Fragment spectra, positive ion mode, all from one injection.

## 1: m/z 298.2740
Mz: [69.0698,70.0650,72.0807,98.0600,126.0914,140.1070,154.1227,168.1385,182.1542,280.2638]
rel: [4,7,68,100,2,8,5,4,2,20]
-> Ion C18H36NO2+, likely [M+H]+ of C18H35NO2; structure open. Class: Pyrrolidines. Estimated probability 0.99. tR 13.4 min.
Chance of each structure for C18H35NO2 [M+H]+: 8% 3-hydroxy-1-pyrrolidin-1-yltetradecan-1-one, CCCCCCCCCCCC(O)CC(=O)N1CCCC1 (in silico); 6% O=C(CCCCCCCCCCCCCO)N1CCCC1 (in silico); 86% not listed
Annotated peaks: 70.0650 = C4H8N+; 72.0807 = C4H10N+; 98.0600 = C5H8NO+; 140.1070 = C8H14NO+ (C10H22O lost); 154.1227 = C9H16NO+ (C9H20O lost); 280.2638 = C18H34NO+ (H2O lost)

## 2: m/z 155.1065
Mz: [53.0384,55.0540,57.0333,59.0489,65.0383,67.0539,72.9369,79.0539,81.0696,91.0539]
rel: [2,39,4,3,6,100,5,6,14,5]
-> Ion formula C9H15O2+; adduct and structure open. Estimated probability 1.00. tR 13.5 min.
Annotated peaks: 55.0540 = C4H7+ (C5H8O2 lost); 65.0383 = C5H5+ (C4H10O2 lost); 67.0539 = C5H7+ (C4H8O2 lost); 79.0539 = C6H7+ (C3H8O2 lost); 81.0696 = C6H9+ (C3H6O2 lost); 91.0539 = C7H7+ (C2H8O2 lost)

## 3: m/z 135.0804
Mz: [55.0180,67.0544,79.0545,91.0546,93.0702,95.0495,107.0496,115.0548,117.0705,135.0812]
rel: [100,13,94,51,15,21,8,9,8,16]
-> Ion formula C9H11O+; adduct and structure open. Estimated probability 0.99. tR 13.5 min.
Annotated peaks: 55.0180 = C3H3O+ (C6H8 lost); 67.0544 = C5H7+ (C4H4O lost); 79.0545 = C6H7+ (C3H4O lost); 91.0546 = C7H7+ (C2H4O lost); 93.0702 = C7H9+ (C2H2O lost); 95.0495 = C6H7O+ (C3H4 lost); 107.0496 = C7H7O+ (C2H4 lost); 117.0705 = C9H9+ (H2O lost); 135.0812 = precursor

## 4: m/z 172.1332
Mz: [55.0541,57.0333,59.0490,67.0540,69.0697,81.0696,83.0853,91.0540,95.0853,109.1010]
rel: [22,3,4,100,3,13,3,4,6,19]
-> Ion formula C9H18NO2+; adduct and structure open. Estimated probability 0.99. tR 13.5 min.
Annotated peaks: 55.0541 = C4H7+ (C5H11NO2 lost); 67.0540 = C5H7+ (C4H11NO2 lost); 81.0696 = C6H9+ (C3H9NO2 lost); 95.0853 = C7H11+ (C2H7NO2 lost); 109.1010 = C8H13+ (CH5NO2 lost)

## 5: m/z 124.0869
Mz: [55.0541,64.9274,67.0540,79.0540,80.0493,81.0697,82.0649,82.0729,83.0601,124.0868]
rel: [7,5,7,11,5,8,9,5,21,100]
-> Ion formula C6H10N3+; adduct and structure open. Estimated probability 1.00. tR 13.5 min.
Annotated peaks: 55.0541 = C4H7+ (C2H3N3 lost); 67.0540 = C5H7+ (CH3N3 lost); 80.0493 = C5H6N+ (CH4N2 lost); 82.0649 = C5H8N+ (CH2N2 lost); 83.0601 = C4H7N2+ (C2H3N lost); 124.0868 = precursor

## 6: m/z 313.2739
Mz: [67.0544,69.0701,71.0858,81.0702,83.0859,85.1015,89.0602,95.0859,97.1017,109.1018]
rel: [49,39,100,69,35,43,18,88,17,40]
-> Ion formula C19H37O3+; adduct and structure open. Class: Glycerolipids. Estimated probability 1.00. tR 13.8 min.
Annotated peaks: 67.0544 = C5H7+; 69.0701 = C5H9+; 71.0858 = C5H11+; 81.0702 = C6H9+; 83.0859 = C6H11+; 85.1015 = C6H13+; 95.0859 = C7H11+; 97.1017 = C7H13+; 109.1018 = C8H13+

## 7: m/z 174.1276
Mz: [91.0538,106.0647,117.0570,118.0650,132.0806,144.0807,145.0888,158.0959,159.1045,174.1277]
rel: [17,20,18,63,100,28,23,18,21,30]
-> C12H15N, seen as [M+H]+. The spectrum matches 2,2,4-Trimethyl-1,2-dihydroquinoline, CC1=CC(C)(C)Nc2ccccc21 (MSI level 2). Belongs to Organoheterocyclic compounds / Quinolines and derivatives. tR 14.1 min.
Annotated peaks: 91.0538 = C7H7+ (C5H9N lost); 106.0647 = C7H8N+ (C5H8 lost); 117.0570 = C8H7N+•; 118.0650 = C8H8N+ (C4H8 lost); 132.0806 = C9H10N+ (C3H6 lost); 144.0807 = C10H10N+ (C2H6 lost); 145.0888 = C10H11N+•; 158.0959 = C11H12N+ (CH4 lost); 159.1045 = C11H13N+•; 174.1277 = precursor

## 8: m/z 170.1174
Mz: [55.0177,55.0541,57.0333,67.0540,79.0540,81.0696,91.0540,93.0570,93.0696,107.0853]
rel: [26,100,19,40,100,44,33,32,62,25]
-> Ion formula C9H16NO2+; adduct and structure open. Estimated probability 0.99. tR 14.4 min.
Annotated peaks: 55.0177 = C3H3O+ (C6H13NO lost); 55.0541 = C4H7+ (C5H9NO2 lost); 57.0333 = C3H5O+ (C6H11NO lost); 67.0540 = C5H7+ (C4H9NO2 lost); 79.0540 = C6H7+ (C3H9NO2 lost); 81.0696 = C6H9+ (C3H7NO2 lost); 91.0540 = C7H7+ (C2H9NO2 lost); 93.0570 = C6H7N+•; 93.0696 = C7H9+ (C2H7NO2 lost); 107.0853 = C8H11+ (CH5NO2 lost)

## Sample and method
Source: Piper
Mass spectrometer: Orbitrap ID-X
Preparation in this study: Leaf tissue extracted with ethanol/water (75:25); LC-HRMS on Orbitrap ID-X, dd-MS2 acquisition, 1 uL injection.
Material: leaf
Method: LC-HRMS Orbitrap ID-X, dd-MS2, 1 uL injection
Extract: ethanol/water 75:25
Data set: Piper Plants LC-HRMS Screening
